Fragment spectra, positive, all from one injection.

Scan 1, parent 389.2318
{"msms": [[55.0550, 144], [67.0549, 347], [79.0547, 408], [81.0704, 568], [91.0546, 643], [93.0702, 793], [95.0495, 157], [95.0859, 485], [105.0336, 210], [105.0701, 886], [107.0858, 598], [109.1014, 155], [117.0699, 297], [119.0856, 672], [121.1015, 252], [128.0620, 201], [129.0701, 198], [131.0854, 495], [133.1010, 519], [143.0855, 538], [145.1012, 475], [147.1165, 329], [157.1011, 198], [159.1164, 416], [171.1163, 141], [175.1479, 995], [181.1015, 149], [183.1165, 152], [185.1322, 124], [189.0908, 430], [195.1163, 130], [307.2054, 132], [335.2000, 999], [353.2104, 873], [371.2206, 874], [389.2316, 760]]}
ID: Ion C23H33O5+, likely [M+H]+ of C23H32O5; structure open. Estimated probability 0.74. Energy setting: 27.5.

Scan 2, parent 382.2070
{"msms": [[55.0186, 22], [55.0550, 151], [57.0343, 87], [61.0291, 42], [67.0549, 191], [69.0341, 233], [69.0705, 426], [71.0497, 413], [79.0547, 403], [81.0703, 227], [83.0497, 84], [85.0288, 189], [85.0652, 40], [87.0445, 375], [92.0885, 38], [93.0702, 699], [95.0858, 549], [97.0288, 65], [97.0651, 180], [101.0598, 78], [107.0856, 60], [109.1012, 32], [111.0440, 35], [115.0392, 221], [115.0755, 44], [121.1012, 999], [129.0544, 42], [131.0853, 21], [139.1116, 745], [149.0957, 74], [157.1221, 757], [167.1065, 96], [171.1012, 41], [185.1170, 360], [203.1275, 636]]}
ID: Ion C16H32NO9+, likely [M+NH4]+ of C16H28O9; structure open. Class: Fatty Acyls. Estimated probability 0.99. Energy setting: 27.5.

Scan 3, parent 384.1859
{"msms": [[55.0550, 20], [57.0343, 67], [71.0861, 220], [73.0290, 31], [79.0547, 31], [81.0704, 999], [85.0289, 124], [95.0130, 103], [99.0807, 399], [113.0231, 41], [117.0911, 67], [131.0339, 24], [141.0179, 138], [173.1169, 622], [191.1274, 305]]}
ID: Ion C15H30NO10+, likely [M+NH4]+ of C15H26O10; structure open. Class: Fatty Acyls. Estimated probability 0.96. Energy setting: 27.5.

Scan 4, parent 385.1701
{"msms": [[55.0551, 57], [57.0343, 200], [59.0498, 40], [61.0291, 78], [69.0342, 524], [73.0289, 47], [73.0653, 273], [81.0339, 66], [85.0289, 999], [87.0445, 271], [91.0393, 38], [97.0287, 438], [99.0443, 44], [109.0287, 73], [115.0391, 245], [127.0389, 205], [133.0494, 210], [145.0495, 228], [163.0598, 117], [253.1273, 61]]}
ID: Ion C15H29O11+, likely [M+H]+ of C15H28O11; structure open. Estimated probability 0.98. Energy setting: 27.5.

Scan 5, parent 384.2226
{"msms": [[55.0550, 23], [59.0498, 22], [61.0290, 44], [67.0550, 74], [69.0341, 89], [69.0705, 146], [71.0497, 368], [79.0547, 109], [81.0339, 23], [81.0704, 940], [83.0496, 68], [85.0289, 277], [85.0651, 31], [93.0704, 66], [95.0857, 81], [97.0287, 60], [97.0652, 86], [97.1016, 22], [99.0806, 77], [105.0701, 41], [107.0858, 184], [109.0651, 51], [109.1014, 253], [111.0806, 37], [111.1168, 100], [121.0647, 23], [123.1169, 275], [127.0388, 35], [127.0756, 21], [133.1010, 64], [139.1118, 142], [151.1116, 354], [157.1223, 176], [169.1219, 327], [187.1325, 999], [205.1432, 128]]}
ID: Ion C16H34NO9+, likely [M+NH4]+ of C16H30O9; structure open. Estimated probability 0.99. Energy setting: 27.5.

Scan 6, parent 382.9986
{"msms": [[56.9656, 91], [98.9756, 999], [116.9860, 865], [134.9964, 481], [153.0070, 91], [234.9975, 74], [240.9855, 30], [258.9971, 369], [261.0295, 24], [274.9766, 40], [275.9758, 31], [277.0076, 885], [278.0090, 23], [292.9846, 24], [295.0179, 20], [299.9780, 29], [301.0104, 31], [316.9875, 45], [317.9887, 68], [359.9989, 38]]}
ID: Unassigned. Energy setting: 27.5.

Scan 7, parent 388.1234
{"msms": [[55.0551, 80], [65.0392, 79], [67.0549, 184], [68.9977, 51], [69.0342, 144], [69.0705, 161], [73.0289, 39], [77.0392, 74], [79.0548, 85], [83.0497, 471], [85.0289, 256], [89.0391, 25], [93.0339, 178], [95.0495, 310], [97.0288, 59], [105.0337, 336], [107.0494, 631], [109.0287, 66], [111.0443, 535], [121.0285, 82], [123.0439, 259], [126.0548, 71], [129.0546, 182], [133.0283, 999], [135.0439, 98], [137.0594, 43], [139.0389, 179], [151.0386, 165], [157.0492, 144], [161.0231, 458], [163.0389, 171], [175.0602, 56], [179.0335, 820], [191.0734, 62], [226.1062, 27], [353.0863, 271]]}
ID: Ion C16H22NO10+, likely [M+NH4]+ of C16H18O10; structure open. Class: Organooxygen compounds. Estimated probability 1.00. Energy setting: 27.5.
Candidates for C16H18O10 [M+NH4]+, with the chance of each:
- O=C(C=Cc1ccc(O)c(O)c1O)OC1CC(O)(C(=O)O)CC(O)C1O (21%)
- other (79%)

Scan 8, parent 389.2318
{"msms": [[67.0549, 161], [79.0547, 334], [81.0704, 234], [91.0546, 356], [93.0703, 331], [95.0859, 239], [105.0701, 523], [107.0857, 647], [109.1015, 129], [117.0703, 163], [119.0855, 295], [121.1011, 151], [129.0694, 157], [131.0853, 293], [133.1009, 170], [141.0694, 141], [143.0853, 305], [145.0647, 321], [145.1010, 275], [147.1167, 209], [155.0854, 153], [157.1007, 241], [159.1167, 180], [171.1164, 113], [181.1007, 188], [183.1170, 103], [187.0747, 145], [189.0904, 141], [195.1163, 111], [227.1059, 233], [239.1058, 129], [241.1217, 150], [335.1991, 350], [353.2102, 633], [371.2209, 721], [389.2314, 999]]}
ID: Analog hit: Gitoxigenin | CC12CCC(O)CC1CCC1C2CCC2(C)C(C3=CC(=O)OC3)C(O)CC12O | [M+H-H2O]+ | delta +15.9949 | +O. Ion formula C23H33O5+. Likely change: an extra oxygen (hydroxylated or oxidized form). The link is tentative. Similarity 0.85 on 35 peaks. Energy setting: 27.5.

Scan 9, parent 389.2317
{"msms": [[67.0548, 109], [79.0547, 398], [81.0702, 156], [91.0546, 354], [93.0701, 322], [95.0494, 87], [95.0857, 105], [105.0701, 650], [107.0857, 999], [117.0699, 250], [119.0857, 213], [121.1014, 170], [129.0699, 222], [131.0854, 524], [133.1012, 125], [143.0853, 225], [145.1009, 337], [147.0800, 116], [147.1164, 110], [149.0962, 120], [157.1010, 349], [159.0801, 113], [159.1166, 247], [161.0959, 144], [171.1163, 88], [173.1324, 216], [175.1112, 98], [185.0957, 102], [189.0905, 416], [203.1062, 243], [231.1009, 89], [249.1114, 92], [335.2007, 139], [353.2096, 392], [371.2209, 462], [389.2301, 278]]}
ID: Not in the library, but it fragments like Canrenoic acid (CC12CCC(=O)C=C1C=CC1C2CCC2(C)C1CCC2(O)CCC(=O)O) offset by +30.0106 = +CH2O. That gives C23H32O5 ([M+H]+). Treat the relationship as a lead only. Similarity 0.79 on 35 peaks. Energy setting: 27.5.

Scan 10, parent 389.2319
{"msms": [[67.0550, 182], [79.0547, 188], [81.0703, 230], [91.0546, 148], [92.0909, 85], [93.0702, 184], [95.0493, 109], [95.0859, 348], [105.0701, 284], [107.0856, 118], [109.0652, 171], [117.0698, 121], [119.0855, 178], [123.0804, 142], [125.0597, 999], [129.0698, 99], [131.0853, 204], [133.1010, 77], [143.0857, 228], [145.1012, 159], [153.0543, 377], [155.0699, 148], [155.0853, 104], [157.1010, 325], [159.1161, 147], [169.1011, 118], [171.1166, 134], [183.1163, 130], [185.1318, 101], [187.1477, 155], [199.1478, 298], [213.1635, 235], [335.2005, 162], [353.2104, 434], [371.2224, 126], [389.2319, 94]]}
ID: The ion is C23H33O5+. Estimated probability 0.99. Energy setting: 27.5.

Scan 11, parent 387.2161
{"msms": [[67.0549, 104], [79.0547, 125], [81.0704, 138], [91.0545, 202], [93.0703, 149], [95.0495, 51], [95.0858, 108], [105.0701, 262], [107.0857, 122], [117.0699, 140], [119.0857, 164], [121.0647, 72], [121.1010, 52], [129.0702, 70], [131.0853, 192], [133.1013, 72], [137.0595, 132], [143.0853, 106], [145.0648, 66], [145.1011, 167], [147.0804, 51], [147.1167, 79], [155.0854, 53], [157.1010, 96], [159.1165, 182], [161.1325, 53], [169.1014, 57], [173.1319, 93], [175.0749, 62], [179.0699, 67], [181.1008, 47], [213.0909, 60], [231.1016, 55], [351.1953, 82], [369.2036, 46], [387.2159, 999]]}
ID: The ion is C23H31O5+. Estimated probability 1.00. Energy setting: 27.5.

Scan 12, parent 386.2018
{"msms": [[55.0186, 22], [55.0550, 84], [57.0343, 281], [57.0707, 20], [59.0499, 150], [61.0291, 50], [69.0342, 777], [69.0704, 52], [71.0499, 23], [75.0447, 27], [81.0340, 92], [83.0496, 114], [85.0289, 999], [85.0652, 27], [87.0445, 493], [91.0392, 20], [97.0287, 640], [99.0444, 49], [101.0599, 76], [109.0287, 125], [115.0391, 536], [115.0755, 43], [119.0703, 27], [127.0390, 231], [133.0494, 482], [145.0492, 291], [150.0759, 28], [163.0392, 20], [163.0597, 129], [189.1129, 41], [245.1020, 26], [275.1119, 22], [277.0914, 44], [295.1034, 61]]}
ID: Ion C15H32NO10+, likely [M+NH4]+ of C15H28O10; structure open. Estimated probability 0.97. Energy setting: 27.5.

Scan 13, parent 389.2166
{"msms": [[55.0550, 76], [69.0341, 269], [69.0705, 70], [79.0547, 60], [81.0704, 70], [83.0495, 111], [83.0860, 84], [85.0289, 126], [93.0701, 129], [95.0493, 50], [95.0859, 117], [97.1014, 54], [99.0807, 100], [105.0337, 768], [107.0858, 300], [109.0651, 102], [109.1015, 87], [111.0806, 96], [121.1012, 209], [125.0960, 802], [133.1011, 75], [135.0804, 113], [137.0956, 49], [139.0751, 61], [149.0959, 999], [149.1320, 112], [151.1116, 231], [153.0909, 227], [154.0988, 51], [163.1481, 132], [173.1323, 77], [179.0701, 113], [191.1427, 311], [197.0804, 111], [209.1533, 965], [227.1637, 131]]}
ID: Ion C19H33O8+, likely [M+H]+ of C19H32O8; structure open. Class: Fatty Acyls. Estimated probability 0.94. Energy setting: 27.5.

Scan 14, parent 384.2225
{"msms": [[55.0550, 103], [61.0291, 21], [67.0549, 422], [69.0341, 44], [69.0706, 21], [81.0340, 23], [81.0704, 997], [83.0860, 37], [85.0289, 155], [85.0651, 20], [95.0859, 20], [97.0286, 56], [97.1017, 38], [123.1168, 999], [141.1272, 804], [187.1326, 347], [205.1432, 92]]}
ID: Ion C16H34NO9+, likely [M+NH4]+ of C16H30O9; structure open. Estimated probability 0.99. Energy setting: 27.5.

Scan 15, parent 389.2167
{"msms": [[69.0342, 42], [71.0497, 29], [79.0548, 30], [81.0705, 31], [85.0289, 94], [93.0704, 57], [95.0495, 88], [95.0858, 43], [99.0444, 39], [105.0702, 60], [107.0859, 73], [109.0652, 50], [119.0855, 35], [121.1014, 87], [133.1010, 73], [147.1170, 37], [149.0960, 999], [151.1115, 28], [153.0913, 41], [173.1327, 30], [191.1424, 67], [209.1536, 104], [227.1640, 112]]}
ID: Ion C19H33O8+, likely [M+H]+ of C19H32O8; structure open. Estimated probability 0.84. Energy setting: 27.5.

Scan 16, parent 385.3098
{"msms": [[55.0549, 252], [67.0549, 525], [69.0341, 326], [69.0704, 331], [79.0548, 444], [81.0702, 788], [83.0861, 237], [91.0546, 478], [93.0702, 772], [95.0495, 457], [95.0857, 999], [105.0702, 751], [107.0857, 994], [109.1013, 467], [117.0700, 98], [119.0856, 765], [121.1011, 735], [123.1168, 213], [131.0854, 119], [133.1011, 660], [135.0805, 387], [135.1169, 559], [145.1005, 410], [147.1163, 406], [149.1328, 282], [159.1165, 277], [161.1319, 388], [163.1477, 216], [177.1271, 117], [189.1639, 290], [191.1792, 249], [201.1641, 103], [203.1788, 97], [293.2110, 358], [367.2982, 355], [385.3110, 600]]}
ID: The ion is C26H41O2+. Class: Steroids and steroid derivatives. Estimated probability 1.00. Energy setting: 27.5.

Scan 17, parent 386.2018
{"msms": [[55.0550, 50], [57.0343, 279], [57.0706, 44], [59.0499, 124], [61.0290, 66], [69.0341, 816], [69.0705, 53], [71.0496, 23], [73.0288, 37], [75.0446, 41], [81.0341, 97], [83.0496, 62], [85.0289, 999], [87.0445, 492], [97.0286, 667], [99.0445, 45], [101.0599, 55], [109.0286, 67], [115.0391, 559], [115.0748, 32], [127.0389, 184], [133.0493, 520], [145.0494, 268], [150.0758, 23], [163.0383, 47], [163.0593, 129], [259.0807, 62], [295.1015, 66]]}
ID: Ion C15H32NO10+, likely [M+NH4]+ of C15H28O10; structure open. Estimated probability 0.98. Energy setting: 27.5.

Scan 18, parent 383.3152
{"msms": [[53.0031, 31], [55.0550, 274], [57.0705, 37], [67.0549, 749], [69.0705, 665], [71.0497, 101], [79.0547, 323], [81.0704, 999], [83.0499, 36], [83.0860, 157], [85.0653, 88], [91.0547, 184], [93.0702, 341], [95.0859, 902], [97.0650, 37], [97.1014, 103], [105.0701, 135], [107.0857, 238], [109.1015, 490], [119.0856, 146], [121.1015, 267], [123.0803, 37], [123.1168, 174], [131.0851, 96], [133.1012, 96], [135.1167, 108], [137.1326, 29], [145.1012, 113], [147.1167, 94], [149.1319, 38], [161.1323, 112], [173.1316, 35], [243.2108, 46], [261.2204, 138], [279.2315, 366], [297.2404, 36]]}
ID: The ion is C23H43O4+. Estimated probability 0.98. Energy setting: 27.5.
Candidates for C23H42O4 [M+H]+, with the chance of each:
- [(E,2S)-2-hydroxy-4-oxohenicos-12-enyl] acetate, CCCCCCCCC=CCCCCCCCC(=O)CC(O)COC(C)=O (10%)
- other (90%)

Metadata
Study organism: Crataegus pinnatifida
Instrument: Q Exactive
Title: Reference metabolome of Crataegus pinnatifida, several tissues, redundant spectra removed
